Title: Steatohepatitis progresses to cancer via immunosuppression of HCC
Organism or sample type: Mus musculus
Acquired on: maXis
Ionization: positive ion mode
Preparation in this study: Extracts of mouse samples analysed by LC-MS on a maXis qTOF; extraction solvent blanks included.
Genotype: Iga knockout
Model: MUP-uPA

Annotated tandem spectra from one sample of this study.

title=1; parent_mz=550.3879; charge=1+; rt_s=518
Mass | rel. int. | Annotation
86.095 | 3 | C5H12N+
104.106 | 24 | C5H14NO+
124.997 | 6 | 
142.025 | 3 | C2H9NO4P+
166.059 | 3 | 
184.073 | 77 | C5H15NO4P+
185.076 | 9 | 
258.112 | 4 | 
367.323 | 5 | 
411.364 | 4 | 
532.383 | 5 | 
547.360 | 13 | 
548.368 | 4 | 
550.387 | 100 | C28H57NO7P+ (precursor)
END
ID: lysophosphatidylcholine; LPC 20:1; C28H56NO7P; [M+H]+.

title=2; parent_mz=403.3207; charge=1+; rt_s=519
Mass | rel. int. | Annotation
133.098 | 9 | 
143.108 | 9 | 
147.116 | 11 | C11H15+
151.112 | 12 | C10H15O+
161.133 | 8 | 
175.149 | 6 | 
177.128 | 6 | 
179.181 | 7 | 
215.181 | 9 | 
339.266 | 16 | C24H35O+ loss of C2H8O2
367.336 | 7 | 
385.309 | 100 | C26H41O2+ loss of H2O
386.309 | 22 | 
387.316 | 9 | 
END
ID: Ion formula C26H43O3+; adduct and structure open. (p = 0.99)

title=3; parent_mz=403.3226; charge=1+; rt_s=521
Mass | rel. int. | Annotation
119.083 | 8 | 
135.117 | 14 | C10H15+
159.116 | 8 | C12H15+
161.135 | 9 | 
175.144 | 10 | 
177.167 | 11 | 
215.177 | 10 | C16H23+
223.171 | 7 | 
227.186 | 8 | 
275.201 | 11 | 
339.272 | 9 | 
385.309 | 100 | C26H41O2+ loss of H2O
386.316 | 22 | C26H42O2+•
403.323 | 18 | C26H43O3+ (precursor)
END
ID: Ion formula C26H43O3+; adduct and structure open. (p = 0.93)

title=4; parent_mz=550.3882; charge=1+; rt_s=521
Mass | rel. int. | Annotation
86.094 | 2 | 
104.105 | 19 | 
105.109 | 1 | 
124.999 | 4 | C2H6O4P+
166.064 | 1 | 
184.073 | 63 | C5H15NO4P+
185.078 | 3 | 
258.109 | 3 | C8H21NO6P+
367.321 | 2 | 
532.378 | 5 | 
533.379 | 2 | 
547.359 | 3 | 
548.360 | 1 | 
550.387 | 100 | C28H57NO7P+ (precursor)
END
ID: Lipid: LPC 20:1 (C28H56NO7P, [M+H]+). The chain is known only by its carbons and double bonds.

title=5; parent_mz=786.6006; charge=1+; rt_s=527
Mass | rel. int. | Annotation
86.096 | 3 | 
124.997 | 4 | 
169.124 | 3 | 
184.073 | 100 | C5H15NO4P+
185.077 | 10 | 
408.200 | 2 | 
466.332 | 3 | 
705.451 | 2 | 
782.507 | 2 | 
782.570 | 3 | 
783.440 | 2 | 
783.502 | 2 | 
783.555 | 5 | 
786.601 | 37 | C44H85NO8P+ (precursor)
END
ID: Fragments are those of a phosphatidylcholine. Mass fits PC 36:2, C44H84NO8P, as [M+H]+.

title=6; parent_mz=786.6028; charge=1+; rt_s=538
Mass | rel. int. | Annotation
86.095 | 2 | 
124.999 | 5 | C2H6O4P+
145.100 | 2 | 
184.074 | 100 | C12H10NO+
185.077 | 5 | 
485.319 | 3 | 
724.490 | 2 | 
782.581 | 6 | 
783.497 | 3 | 
783.559 | 4 | 
783.574 | 3 | 
784.429 | 2 | 
784.586 | 3 | 
786.597 | 33 | C44H85NO8P+ (precursor)
END
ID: PC 36:2, C44H84NO8P, [M+H]+; phosphatidylcholine by its class-specific fragments.

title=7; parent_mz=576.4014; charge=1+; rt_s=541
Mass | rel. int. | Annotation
81.068 | 8 | 
104.106 | 24 | C5H14NO+
109.100 | 10 | C8H13+
124.995 | 15 | 
184.073 | 53 | C5H15NO4P+
398.748 | 8 | 
556.439 | 10 | 
557.381 | 9 | C30H56NO6P+•
558.389 | 11 | C30H57NO6P+ loss of H2O
559.400 | 13 | 
573.378 | 53 | 
573.460 | 9 | 
574.385 | 22 | 
576.397 | 100 | C30H59NO7P+ (precursor)
END
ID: [M+H]+ of LPC 22:2, C30H58NO7P (rule-based lipid annotation).

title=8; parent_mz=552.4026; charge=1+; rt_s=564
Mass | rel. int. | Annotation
104.106 | 15 | C5H14NO+
106.044 | 5 | 
124.999 | 4 | C2H6O4P+
131.069 | 6 | C6H11O3+
184.073 | 71 | C5H15NO4P+
185.074 | 5 | 
258.109 | 4 | C8H21NO6P+
369.339 | 11 | C26H43N+•
370.333 | 6 | 
534.391 | 6 | C28H57NO6P+ loss of H2O
535.387 | 4 | 
536.337 | 5 | 
549.356 | 4 | 
552.404 | 100 | C28H59NO7P+ (precursor)
END
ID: LPC 20:0, C28H58NO7P, [M+H]+; lysophosphatidylcholine by its class-specific fragments. The spectrum gives chain length, not branching or attachment site.

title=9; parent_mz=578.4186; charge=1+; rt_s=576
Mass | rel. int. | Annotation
86.096 | 2 | 
104.105 | 21 | 
124.999 | 6 | C2H6O4P+
184.074 | 92 | 
185.078 | 4 | 
249.188 | 2 | 
258.105 | 4 | 
277.214 | 3 | 
395.351 | 9 | C25H47O3+
557.377 | 3 | 
560.405 | 5 | C30H59NO6P+ loss of H2O
575.390 | 29 | 
576.394 | 9 | 
578.418 | 100 | C30H61NO7P+ (precursor)
END
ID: LPC 22:1, C30H60NO7P, [M+H]+; lysophosphatidylcholine by its class-specific fragments.

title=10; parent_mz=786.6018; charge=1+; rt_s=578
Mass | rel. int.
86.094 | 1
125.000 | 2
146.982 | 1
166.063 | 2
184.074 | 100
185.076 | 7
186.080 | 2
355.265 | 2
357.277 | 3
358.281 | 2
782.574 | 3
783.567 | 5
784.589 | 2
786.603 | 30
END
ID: phosphatidylcholine; PC 36:2; C44H84NO8P; [M+H]+.

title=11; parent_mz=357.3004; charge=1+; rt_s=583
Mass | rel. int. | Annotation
81.068 | 21 | 
83.083 | 16 | 
95.084 | 28 | 
109.101 | 17 | C8H13+
121.100 | 24 | C9H13+
135.116 | 18 | C10H15+
149.132 | 14 | C11H17+
247.241 | 40 | C18H31+
265.252 | 100 | C18H33O+ loss of C3H8O3
266.252 | 16 | 
283.262 | 12 | C18H35O2+ loss of C3H6O2
339.291 | 59 | 
340.292 | 17 | 
357.298 | 14 | C21H41O4+ (precursor)
END
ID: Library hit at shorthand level: MG 18:1 | C21H40O4 | [M+H]+. Compound class: monoacylglycerol.

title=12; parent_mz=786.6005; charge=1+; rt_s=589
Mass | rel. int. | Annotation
124.999 | 4 | C2H6O4P+
146.983 | 1 | 
184.073 | 100 | C5H15NO4P+
185.077 | 4 | 
186.081 | 2 | 
339.288 | 1 | 
355.266 | 1 | 
429.303 | 2 | 
431.314 | 1 | 
504.349 | 1 | 
782.571 | 1 | 
783.569 | 3 | 
784.572 | 2 | 
786.601 | 31 | C44H85NO8P+ (precursor)
END
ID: PC 36:2, C44H84NO8P, [M+H]+; phosphatidylcholine by its class-specific fragments. Only the total of carbons and double bonds is known.

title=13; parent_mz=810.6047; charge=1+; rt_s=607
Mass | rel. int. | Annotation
124.999 | 3 | 
146.982 | 3 | 
184.073 | 100 | C5H15NO4P+
185.075 | 4 | 
186.080 | 2 | 
485.362 | 3 | 
625.516 | 3 | 
749.526 | 2 | 
750.502 | 3 | 
807.546 | 3 | 
807.887 | 2 | 
808.523 | 3 | 
808.579 | 10 | 
810.601 | 17 | C46H85NO8P+ (precursor)
END
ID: Ion C46H85NO8P+, likely [M+H]+ of C46H84NO8P; structure open. (p = 0.93)

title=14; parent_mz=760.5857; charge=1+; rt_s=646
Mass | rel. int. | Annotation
124.999 | 5 | C2H6O4P+
184.073 | 100 | C5H15NO4P+
185.076 | 6 | 
186.077 | 1 | 
757.547 | 1 | 
758.564 | 2 | 
760.586 | 75 | C42H83NO8P+ (precursor)
END
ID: Level 3: PC 34:1 | C42H82NO8P | [M+H]+.

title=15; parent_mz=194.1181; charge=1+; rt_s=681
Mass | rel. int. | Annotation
135.043 | 39 | C8H7O2+ loss of C3H9N
136.049 | 11 | 
137.824 | 3 | 
194.117 | 100 | C11H16NO2+ (precursor)
END
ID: Ion formula C11H16NO2+; adduct and structure open. (p = 0.98)

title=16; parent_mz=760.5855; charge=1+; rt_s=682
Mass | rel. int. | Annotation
86.095 | 1 | 
101.068 | 2 | 
124.999 | 5 | C2H6O4P+
184.073 | 100 | C5H15NO4P+
185.078 | 5 | 
757.560 | 3 | 
758.577 | 6 | 
760.586 | 64 | C42H83NO8P+ (precursor)
END
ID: Fragments are those of a phosphatidylcholine. Mass fits PC 34:1, C42H82NO8P, as [M+H]+.

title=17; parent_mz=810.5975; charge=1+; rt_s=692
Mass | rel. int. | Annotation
86.094 | 4 | 
124.999 | 5 | C2H6O4P+
146.982 | 6 | 
184.073 | 100 | C5H15NO4P+
185.079 | 5 | 
604.537 | 2 | 
625.510 | 4 | 
628.541 | 2 | 
749.515 | 3 | 
750.516 | 2 | 
751.518 | 2 | 
807.581 | 2 | 
808.582 | 28 | 
810.596 | 19 | C46H85NO8P+ (precursor)
END
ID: Ion C46H85NO8P+, likely [M+H]+ of C46H84NO8P; structure open. Class: Glycerophospholipids. (p = 0.95)

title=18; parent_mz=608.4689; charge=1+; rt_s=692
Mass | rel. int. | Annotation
104.106 | 30 | C5H14NO+
124.998 | 7 | 
133.100 | 6 | C10H13+
165.092 | 5 | 
184.074 | 75 | 
249.221 | 5 | C17H29O+
291.228 | 6 | 
327.245 | 5 | 
367.272 | 5 | 
590.463 | 8 | 
605.456 | 10 | 
606.416 | 7 | 
606.517 | 11 | 
608.470 | 100 | 
END
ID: [M+H]+ of LPC 24:0, C32H66NO7P (rule-based lipid annotation). Branching and the place of the chain on the backbone are not determined.

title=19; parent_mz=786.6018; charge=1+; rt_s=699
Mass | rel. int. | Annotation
124.999 | 3 | 
184.073 | 100 | C5H15NO4P+
185.077 | 5 | 
783.567 | 2 | 
784.577 | 1 | 
786.601 | 35 | C44H85NO8P+ (precursor)
END
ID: [M+H]+ of PC 36:2, C44H84NO8P (rule-based lipid annotation). Sum composition; the individual chains are not resolved.

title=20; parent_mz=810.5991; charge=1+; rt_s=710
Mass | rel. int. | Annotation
86.094 | 5 | 
124.999 | 5 | 
146.980 | 22 | 
184.073 | 100 | 
185.076 | 10 | 
603.530 | 3 | 
625.516 | 7 | 
627.533 | 6 | C41H71O4+
749.519 | 8 | 
750.517 | 5 | 
751.523 | 11 | C41H77NaO8P+ loss of C3H9N
807.578 | 4 | 
808.578 | 38 | 
810.599 | 45 | C44H86NNaO8P+ (precursor)
END
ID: Ion formula C44H86NNaO8P+; adduct and structure open. Class: Glycerophospholipids. (p = 0.95)

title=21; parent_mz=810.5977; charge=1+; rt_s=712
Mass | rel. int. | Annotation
86.093 | 4 | 
125.000 | 4 | 
146.980 | 19 | C2H5NaO4P+
184.073 | 100 | 
605.554 | 6 | 
625.519 | 9 | 
627.531 | 5 | 
628.547 | 4 | 
749.507 | 7 | 
750.508 | 4 | 
751.521 | 9 | C41H77NaO8P+ loss of C3H9N
752.530 | 4 | 
808.583 | 40 | 
810.596 | 51 | C44H86NNaO8P+ (precursor)
END
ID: Ion formula C44H86NNaO8P+; adduct and structure open. Class: Glycerophospholipids. (p = 0.95)

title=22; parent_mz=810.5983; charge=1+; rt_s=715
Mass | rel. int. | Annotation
86.097 | 4 | C5H12N+
125.000 | 3 | 
146.982 | 20 | C2H5NaO4P+
184.073 | 100 | 
185.077 | 7 | 
605.547 | 6 | 
625.513 | 6 | 
626.519 | 6 | 
627.529 | 11 | 
749.512 | 14 | 
751.532 | 8 | 
807.561 | 3 | 
808.578 | 35 | 
810.600 | 44 | C44H86NNaO8P+ (precursor)
END
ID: Ion formula C44H86NNaO8P+; adduct and structure open. Class: Glycerophospholipids. (p = 0.95)

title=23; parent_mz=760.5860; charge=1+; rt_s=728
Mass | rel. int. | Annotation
101.068 | 8 | 
124.997 | 4 | 
175.133 | 2 | 
184.073 | 100 | C5H15NO4P+
185.076 | 4 | 
389.250 | 2 | 
467.309 | 2 | 
496.336 | 2 | 
505.341 | 2 | 
625.483 | 2 | 
757.528 | 2 | 
757.580 | 1 | 
758.575 | 5 | 
760.583 | 24 | C42H83NO8P+ (precursor)
END
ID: phosphatidylcholine; PC 34:1; C42H82NO8P; [M+H]+. Only the total of carbons and double bonds is known.

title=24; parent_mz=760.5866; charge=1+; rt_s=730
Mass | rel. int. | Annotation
101.069 | 9 | 
117.088 | 2 | 
124.999 | 7 | C2H6O4P+
184.073 | 100 | C5H15NO4P+
185.075 | 5 | 
325.217 | 1 | 
344.905 | 2 | 
467.313 | 1 | 
525.357 | 2 | 
756.564 | 1 | 
757.504 | 2 | 
757.556 | 2 | 
758.563 | 4 | 
760.586 | 25 | C42H83NO8P+ (precursor)
END
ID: phosphatidylcholine; PC 34:1; C42H82NO8P; [M+H]+.

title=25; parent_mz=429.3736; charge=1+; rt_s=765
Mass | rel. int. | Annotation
85.102 | 5 | 
135.083 | 5 | 
139.074 | 4 | C8H11O2+
163.107 | 11 | 
165.090 | 54 | C10H13O2+
166.093 | 6 | 
176.081 | 4 | 
177.090 | 5 | C11H13O2+
191.107 | 10 | 
205.122 | 17 | C13H17O2+
219.138 | 7 | 
233.148 | 6 | 
427.295 | 10 | 
429.372 | 100 | C29H49O2+ (precursor)
END
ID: Ion formula C29H49O2+; adduct and structure open. (p = 0.98)

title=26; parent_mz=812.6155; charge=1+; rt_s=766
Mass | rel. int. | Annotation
86.094 | 2 | 
117.087 | 2 | 
146.981 | 7 | 
184.073 | 100 | C5H15NO4P+
185.078 | 4 | 
605.546 | 7 | C39H73O4+
627.529 | 7 | C41H71O4+
628.526 | 3 | 
750.497 | 2 | 
752.518 | 2 | 
808.575 | 3 | 
809.586 | 3 | 
810.593 | 18 | 
812.616 | 40 | C46H87NO8P+ (precursor)
END
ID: Ion C46H87NO8P+, likely [M+H]+ of C46H86NO8P; structure open. Class: Glycerophospholipids. (p = 0.94)

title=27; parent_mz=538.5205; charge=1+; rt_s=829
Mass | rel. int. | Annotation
252.270 | 10 | 
256.262 | 2 | 
264.269 | 91 | 
265.275 | 16 | 
282.279 | 18 | C18H36NO+
283.286 | 2 | 
490.511 | 2 | 
502.501 | 11 | 
503.500 | 5 | 
520.405 | 1 | 
520.510 | 100 | 
521.516 | 35 | 
521.655 | 1 | 
522.515 | 5 | 
END
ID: Level 3: Cer 18:1;O2/16:0 | C34H67NO3 | [M+H]+.

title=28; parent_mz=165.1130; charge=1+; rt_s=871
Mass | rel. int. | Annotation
83.059 | 17 | C4H7N2+ loss of C4H6N2
120.965 | 5 | 
124.087 | 33 | C6H10N3+ loss of C2H3N
125.083 | 9 | 
148.086 | 8 | C8H10N3+ loss of NH3
149.109 | 11 | 
165.112 | 100 | C8H13N4+ (precursor)
END
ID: Ion formula C8H13N4+; adduct and structure open. (p = 1.00)
